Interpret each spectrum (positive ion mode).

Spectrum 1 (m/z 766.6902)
large, >50%	467.410 [C29H55O4+] / 493.425 [C31H57O4+] / 495.441 [C31H59O4+] / 521.457 [C33H61O4+] / 549.488 [C35H65O4+]
medium, 15-50%	95.085 [C7H11+] / 109.101 [C8H13+] / 577.519 [C37H69O4+]
small, <15%	97.101 [C7H13+] / 111.117 [C8H15+] / 121.101 [C9H13+] / 123.117 [C9H15+] / 135.117 [C10H15+] / 137.132 [C10H17+] / 149.133 [C11H17+] / 155.143 [C10H19O+] / 183.174 [C12H23O+] / 211.206 [C14H27O+] / 237.221 [C16H29O+] / 239.237 [C16H31O+] / 265.253 [C18H33O+] / 468.411 / 494.428 / 496.443 / 522.458 / 523.472 [C33H63O4+] / 550.492
ID: [M+NH4]+ of TG 44:1, C47H88O6 (rule-based lipid annotation). Retention time: 26.5 min.

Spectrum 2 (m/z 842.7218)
large, >50%	521.457 [C33H61O4+]
medium, 15-50%	91.054 [C7H7+] / 93.070 [C7H9+] / 95.085 [C7H11+] / 105.070 [C8H9+] / 109.101 [C8H13+] / 119.085 [C9H11+] / 121.101 [C9H13+] / 123.117 [C9H15+] / 133.101 [C10H13+] / 135.117 [C10H15+] / 203.180 [C15H23+] / 313.274 [C19H37O3+] / 549.488 [C35H65O4+] / 569.457 [C37H61O4+] / 571.473 [C37H63O4+] / 575.504 [C37H67O4+]
small, <15%	97.101 [C7H13+] / 107.085 [C8H11+] / 117.070 [C9H9+] / 131.085 [C10H11+] / 137.132 [C10H17+] / 145.101 [C11H13+] / 147.117 [C11H15+] / 149.132 [C11H17+] / 161.132 [C12H17+] / 237.221 [C16H29O+] / 269.226 [C20H29+] / 283.226 [C17H31O3+] / 285.242 [C17H33O3+] / 287.237 [C20H31O+] / 311.258 [C19H35O3+] / 543.440 [C35H59O4+] / 547.473 [C35H63O4+] / 597.489 [C39H65O4+] / 599.502 [C39H67O4+]
ID: [M+NH4]+ of TG 50:5, C53H92O6 (rule-based lipid annotation). Retention time: 26.5 min.

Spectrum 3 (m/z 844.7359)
large, >50%	547.471 [C35H63O4+] / 573.487 [C37H65O4+]
medium, 15-50%	237.221 [C16H29O+]
small, <15%	93.070 [C7H9+] / 95.085 [C7H11+] / 97.101 [C7H13+] / 109.101 [C8H13+] / 121.101 [C9H13+] / 123.117 [C9H15+] / 135.117 [C10H15+] / 137.132 [C10H17+] / 149.132 [C11H17+] / 219.211 [C16H27+] / 263.237 [C18H31O+] / 311.258 [C19H35O3+] / 545.456 [C35H61O4+] / 601.519 [C39H69O4+]
ID: Level 3: TG 50:4 | C53H94O6 | [M+NH4]+. Sum composition; the individual chains are not resolved. Retention time: 26.6 min.

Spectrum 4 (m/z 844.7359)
large, >50%	547.473 [C35H63O4+] / 573.476 [C36H63NO4+•] / 827.665
medium, 15-50%	545.459
small, <15%	601.512 / 809.681
ID: The ion is C53H98NO6+. Class: Glycerolipids. (p = 0.99). Retention time: 26.6 min.

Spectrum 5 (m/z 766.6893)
large, >50%	467.409 [C29H55O4+] / 493.425 [C31H57O4+]
medium, 15-50%	95.085 [C7H11+] / 109.101 [C8H13+] / 495.441 [C31H59O4+] / 521.456 [C33H61O4+] / 549.488 [C35H65O4+] / 577.519 [C37H69O4+]
small, <15%	97.101 [C7H13+] / 111.117 [C8H15+] / 121.101 [C9H13+] / 123.117 [C9H15+] / 135.117 [C10H15+] / 137.132 [C10H17+] / 155.143 [C10H19O+] / 183.174 [C12H23O+] / 211.206 [C14H27O+] / 237.221 [C16H29O+] / 239.237 [C16H31O+] / 265.252 [C18H33O+] / 313.273 [C19H37O3+] / 465.394 [C29H53O4+] / 523.472 [C33H63O4+] / 551.504 [C35H67O4+]
ID: triacylglycerol; TG 44:1; C47H88O6; [M+NH4]+. Retention time: 26.6 min.

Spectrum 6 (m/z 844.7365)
large, >50%	547.472 [C35H63O4+] / 549.487 [C35H65O4+] / 571.472 [C37H63O4+] / 573.487 [C37H65O4+] / 599.503 [C39H67O4+]
medium, 15-50%	95.085 [C7H11+] / 109.101 [C8H13+] / 121.101 [C9H13+] / 123.117 [C9H15+] / 135.117 [C10H15+] / 261.221 [C18H29O+] / 545.456 [C35H61O4+]
small, <15%	93.069 [C7H9+] / 97.101 [C7H13+] / 107.085 [C8H11+] / 111.117 [C8H15+] / 119.086 [C9H11+] / 133.101 [C10H13+] / 137.132 [C10H17+] / 147.117 [C11H15+] / 149.132 [C11H17+] / 161.132 [C12H17+] / 163.148 [C12H19+] / 211.206 [C14H27O+] / 219.211 [C16H27+] / 237.221 [C16H29O+] / 239.237 [C16H31O+] / 245.226 [C18H29+] / 263.237 [C18H31O+] / 265.253 [C18H33O+] / 285.242 [C17H33O3+] / 311.258 [C19H35O3+] / 317.247 [C21H33O2+] / 521.457 [C33H61O4+] / 575.505 [C37H67O4+] / 601.518 [C39H69O4+]
ID: Level 3: TG 50:4 | C53H94O6 | [M+NH4]+. Retention time: 26.7 min.

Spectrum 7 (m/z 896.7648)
large, >50%	599.503 [C39H67O4+]
medium, 15-50%	95.085 [C7H11+] / 263.237 [C18H31O+]
small, <15%	93.070 [C7H9+] / 107.085 [C8H11+] / 109.101 [C8H13+] / 121.101 [C9H13+] / 123.117 [C9H15+] / 133.101 [C10H13+] / 135.117 [C10H15+] / 137.132 [C10H17+] / 147.117 [C11H15+] / 149.132 [C11H17+] / 161.132 [C12H17+] / 163.148 [C12H19+] / 175.148 [C13H19+] / 245.227 [C18H29+] / 337.274 [C21H37O3+] / 597.487 [C39H65O4+] / 600.507 / 601.519 [C39H69O4+]
ID: Level 3: TG 54:6 | C57H98O6 | [M+NH4]+. Retention time: 26.7 min.

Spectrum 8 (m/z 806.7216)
large, >50%	507.441 [C32H59O4+] / 509.456 [C32H61O4+] / 521.456 [C33H61O4+] / 533.456 [C34H61O4+] / 535.472 [C34H63O4+] / 547.472 [C35H63O4+] / 561.488 [C36H65O4+]
medium, 15-50%	95.085 [C7H11+] / 97.101 [C7H13+] / 109.101 [C8H13+] / 121.101 [C9H13+] / 123.117 [C9H15+] / 135.117 [C10H15+] / 549.488 [C35H65O4+] / 563.503 [C36H67O4+] / 575.503 [C37H67O4+] / 589.520 [C38H69O4+]
small, <15%	93.070 [C7H9+] / 107.085 [C8H11+] / 111.117 [C8H15+] / 137.132 [C10H17+] / 149.133 [C11H17+] / 163.148 [C12H19+] / 209.190 [C14H25O+] / 211.206 [C14H27O+] / 225.221 [C15H29O+] / 237.221 [C16H29O+] / 239.237 [C16H31O+] / 251.236 [C17H31O+] / 263.237 [C18H31O+] / 265.253 [C18H33O+] / 285.243 [C17H33O3+] / 313.274 [C19H37O3+] / 519.440 [C33H59O4+] / 577.518 [C37H69O4+] / 603.535 [C39H71O4+]
ID: [M+NH4]+ of TG 47:2, C50H92O6 (rule-based lipid annotation). Retention time: 26.9 min.

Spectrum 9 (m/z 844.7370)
large, >50%	549.488 [C35H65O4+] / 571.473 [C37H63O4+]
medium, 15-50%	93.070 [C7H9+] / 95.085 [C7H11+] / 109.101 [C8H13+] / 121.101 [C9H13+] / 135.117 [C10H15+] / 163.148 [C12H19+] / 243.211 [C18H27+] / 261.221 [C18H29O+] / 313.274 [C19H37O3+] / 545.457 [C35H61O4+] / 547.472 [C35H63O4+] / 573.488 [C37H65O4+] / 599.504 [C39H67O4+]
small, <15%	91.054 [C7H7+] / 97.101 [C7H13+] / 107.085 [C8H11+] / 111.117 [C8H15+] / 123.117 [C9H15+] / 131.086 [C10H11+] / 133.101 [C10H13+] / 137.132 [C10H17+] / 149.132 [C11H17+] / 161.132 [C12H17+] / 177.164 [C13H21+] / 219.211 [C16H27+] / 237.221 [C16H29O+] / 239.237 [C16H31O+] / 285.242 [C17H33O3+] / 311.258 [C19H35O3+] / 339.290 [C21H39O3+] / 521.456 [C33H61O4+] / 523.472 [C33H63O4+] / 551.504 [C35H67O4+] / 575.504 [C37H67O4+]
ID: [M+NH4]+ of TG 50:4, C53H94O6 (rule-based lipid annotation). Retention time: 26.9 min.

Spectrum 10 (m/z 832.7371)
large, >50%	535.472 [C34H63O4+] / 561.488 [C36H65O4+] / 573.487 [C37H65O4+]
medium, 15-50%	95.085 [C7H11+] / 109.101 [C8H13+] / 121.101 [C9H13+] / 123.117 [C9H15+] / 135.117 [C10H15+] / 533.456 [C34H61O4+] / 537.488 [C34H65O4+] / 547.472 [C35H63O4+] / 559.471 [C36H63O4+] / 575.504 [C37H67O4+] / 587.503 [C38H67O4+]
small, <15%	93.070 [C7H9+] / 97.101 [C7H13+] / 107.085 [C8H11+] / 111.117 [C8H15+] / 137.132 [C10H17+] / 149.132 [C11H17+] / 151.148 [C11H19+] / 163.148 [C12H19+] / 211.206 [C14H27O+] / 219.210 [C16H27+] / 225.221 [C15H29O+] / 237.221 [C16H29O+] / 245.226 [C18H29+] / 251.237 [C17H31O+] / 263.237 [C18H31O+] / 265.252 [C18H33O+] / 311.259 [C19H35O3+] / 313.274 [C19H37O3+] / 545.457 [C35H61O4+] / 549.488 [C35H65O4+] / 589.520 [C38H69O4+] / 601.519 [C39H69O4+]
ID: Level 3: TG 49:3 | C52H94O6 | [M+NH4]+. Retention time: 26.9 min.

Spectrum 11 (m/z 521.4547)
large, >50%	95.085 [C7H11+] / 109.101 [C8H13+] / 521.457 [C33H61O4+ precursor]
medium, 15-50%	97.101 [C7H13+] / 121.101 [C9H13+] / 123.117 [C9H15+] / 135.117 [C10H15+]
small, <15%	93.070 [C7H9+] / 107.085 [C8H11+] / 111.080 [C7H11O+] / 111.117 [C8H15+] / 137.132 [C10H17+] / 139.112 [C9H15O+] / 149.132 [C11H17+] / 151.148 [C11H19+] / 153.127 [C10H17O+] / 163.148 [C12H19+] / 165.163 [C12H21+] / 183.174 [C12H23O+] / 191.179 [C14H23+] / 209.190 [C14H25O+] / 211.206 [C14H27O+] / 219.211 [C16H27+] / 237.221 [C16H29O+] / 239.237 [C16H31O+] / 247.242 [C18H31+] / 265.253 [C18H33O+]
ID: The ion is C33H61O4+. Class: Glycerolipids. (p = 1.00). Retention time: 27.1 min.

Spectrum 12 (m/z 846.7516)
large, >50%	547.471 [C35H63O4+] / 549.487 [C35H65O4+] / 573.487 [C37H65O4+] / 575.503 [C37H67O4+]
medium, 15-50%	95.085 [C7H11+] / 109.101 [C8H13+] / 601.519 [C39H69O4+]
small, <15%	93.070 [C7H9+] / 97.101 [C7H13+] / 107.085 [C8H11+] / 111.117 [C8H15+] / 121.101 [C9H13+] / 123.117 [C9H15+] / 135.117 [C10H15+] / 137.132 [C10H17+] / 149.132 [C11H17+] / 211.205 [C14H27O+] / 219.210 [C16H27+] / 237.221 [C16H29O+] / 239.236 [C16H31O+] / 263.237 [C18H31O+] / 265.252 [C18H33O+] / 311.258 [C19H35O3+]
ID: [M+NH4]+ of TG 50:3, C53H96O6 (rule-based lipid annotation). Only the total of carbons and double bonds is known. Retention time: 27.1 min.

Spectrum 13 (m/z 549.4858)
large, >50%	95.085 [C7H11+] / 549.487 [C35H65O4+ precursor]
medium, 15-50%	97.101 [C7H13+] / 109.101 [C8H13+] / 121.101 [C9H13+] / 123.117 [C9H15+] / 135.117 [C10H15+]
small, <15%	93.070 [C7H9+] / 107.085 [C8H11+] / 111.080 [C7H11O+] / 111.117 [C8H15+] / 125.096 [C8H13O+] / 125.133 [C9H17+] / 137.132 [C10H17+] / 139.112 [C9H15O+] / 149.132 [C11H17+] / 151.148 [C11H19+] / 153.127 [C10H17O+] / 163.148 [C12H19+] / 165.163 [C12H21+] / 211.206 [C14H27O+] / 219.211 [C16H27+] / 237.221 [C16H29O+] / 239.237 [C16H31O+] / 247.242 [C18H31+] / 265.253 [C18H33O+]
ID: The ion is C35H65O4+. Class: Glycerolipids. (p = 0.99). Retention time: 27.1 min.

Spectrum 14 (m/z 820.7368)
large, >50%	523.472 [C33H63O4+] / 547.472 [C35H63O4+] / 549.487 [C35H65O4+] / 575.503 [C37H67O4+]
medium, 15-50%	95.085 [C7H11+] / 109.101 [C8H13+] / 521.456 [C33H61O4+] / 577.519 [C37H69O4+]
small, <15%	97.101 [C7H13+] / 111.117 [C8H15+] / 121.101 [C9H13+] / 123.117 [C9H15+] / 135.117 [C10H15+] / 137.132 [C10H17+] / 149.133 [C11H17+] / 211.206 [C14H27O+] / 237.221 [C16H29O+] / 239.236 [C16H31O+] / 263.237 [C18H31O+] / 265.253 [C18H33O+] / 313.274 [C19H37O3+] / 603.533 [C39H71O4+]
ID: Level 3: TG 48:2 | C51H94O6 | [M+NH4]+. Retention time: 27.1 min.

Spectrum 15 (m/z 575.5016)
large, >50%	95.085 [C7H11+] / 575.503 [C37H67O4+ precursor]
medium, 15-50%	97.101 [C7H13+] / 109.101 [C8H13+] / 121.101 [C9H13+] / 123.117 [C9H15+] / 135.117 [C10H15+] / 137.132 [C10H17+] / 263.237 [C18H31O+]
small, <15%	91.054 [C7H7+] / 93.070 [C7H9+] / 107.085 [C8H11+] / 111.080 [C7H11O+] / 111.117 [C8H15+] / 119.086 [C9H11+] / 133.101 [C10H13+] / 139.112 [C9H15O+] / 147.117 [C11H15+] / 149.132 [C11H17+] / 151.148 [C11H19+] / 153.127 [C10H17O+] / 161.132 [C12H17+] / 163.148 [C12H19+] / 165.164 [C12H21+] / 175.148 [C13H19+] / 177.164 [C13H21+] / 219.211 [C16H27+] / 237.221 [C16H29O+] / 239.237 [C16H31O+] / 245.226 [C18H29+] / 247.243 [C18H31+] / 265.253 [C18H33O+]
ID: The ion is C37H67O4+. Class: Glycerolipids. (p = 0.99). Retention time: 27.2 min.

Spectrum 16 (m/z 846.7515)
large, >50%	549.487 [C35H65O4+] / 573.487 [C37H65O4+] / 575.503 [C37H67O4+]
medium, 15-50%	95.085 [C7H11+] / 109.101 [C8H13+] / 547.472 [C35H63O4+] / 551.503 [C35H67O4+] / 601.519 [C39H69O4+]
small, <15%	93.069 [C7H9+] / 97.101 [C7H13+] / 107.085 [C8H11+] / 111.117 [C8H15+] / 121.101 [C9H13+] / 123.117 [C9H15+] / 135.117 [C10H15+] / 137.132 [C10H17+] / 149.132 [C11H17+] / 237.221 [C16H29O+] / 239.237 [C16H31O+] / 245.226 [C18H29+] / 261.221 [C18H29O+] / 263.237 [C18H31O+] / 265.252 [C18H33O+] / 313.274 [C19H37O3+] / 577.518 [C37H69O4+]
ID: Level 3: TG 50:3 | C53H96O6 | [M+NH4]+. Retention time: 27.3 min.

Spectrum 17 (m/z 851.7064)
large, >50%	851.709 [C53H96NaO6+ precursor]
small, <15%	95.085 [C7H11+] / 123.117 [C9H15+] / 239.236 [C16H31O+] / 545.454 / 547.471 / 549.487 [C35H65O4+] / 551.503 / 569.454 / 571.470 / 573.487 / 575.503 [C37H67O4+] / 577.520 [C37H69O4+] / 595.469 [C37H64NaO4+] / 597.485 / 601.518 [C39H69O4+] / 623.500 [C39H68NaO4+]
ID: Ion C53H96NaO6+, likely [M+Na]+ of C53H96O6; structure open. Class: Glycerolipids. (p = 0.92). Retention time: 27.3 min.

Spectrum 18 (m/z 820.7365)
large, >50%	523.472 [C33H63O4+] / 547.472 [C35H63O4+] / 575.503 [C37H67O4+]
medium, 15-50%	95.085 [C7H11+] / 109.101 [C8H13+] / 521.457 [C33H61O4+] / 549.487 [C35H65O4+] / 577.519 [C37H69O4+]
small, <15%	97.101 [C7H13+] / 111.117 [C8H15+] / 121.101 [C9H13+] / 123.117 [C9H15+] / 135.117 [C10H15+] / 137.132 [C10H17+] / 211.205 [C14H27O+] / 237.221 [C16H29O+] / 239.237 [C16H31O+] / 245.226 [C18H29+] / 263.237 [C18H31O+] / 285.242 [C17H33O3+] / 313.273 [C19H37O3+] / 551.503 [C35H67O4+] / 603.532 [C39H71O4+]
ID: Lipid: TG 48:2 (C51H94O6, [M+NH4]+). Retention time: 27.3 min.

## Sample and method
Source: Homo sapiens
Mass spectrometer: LTQ Velos ETD
Study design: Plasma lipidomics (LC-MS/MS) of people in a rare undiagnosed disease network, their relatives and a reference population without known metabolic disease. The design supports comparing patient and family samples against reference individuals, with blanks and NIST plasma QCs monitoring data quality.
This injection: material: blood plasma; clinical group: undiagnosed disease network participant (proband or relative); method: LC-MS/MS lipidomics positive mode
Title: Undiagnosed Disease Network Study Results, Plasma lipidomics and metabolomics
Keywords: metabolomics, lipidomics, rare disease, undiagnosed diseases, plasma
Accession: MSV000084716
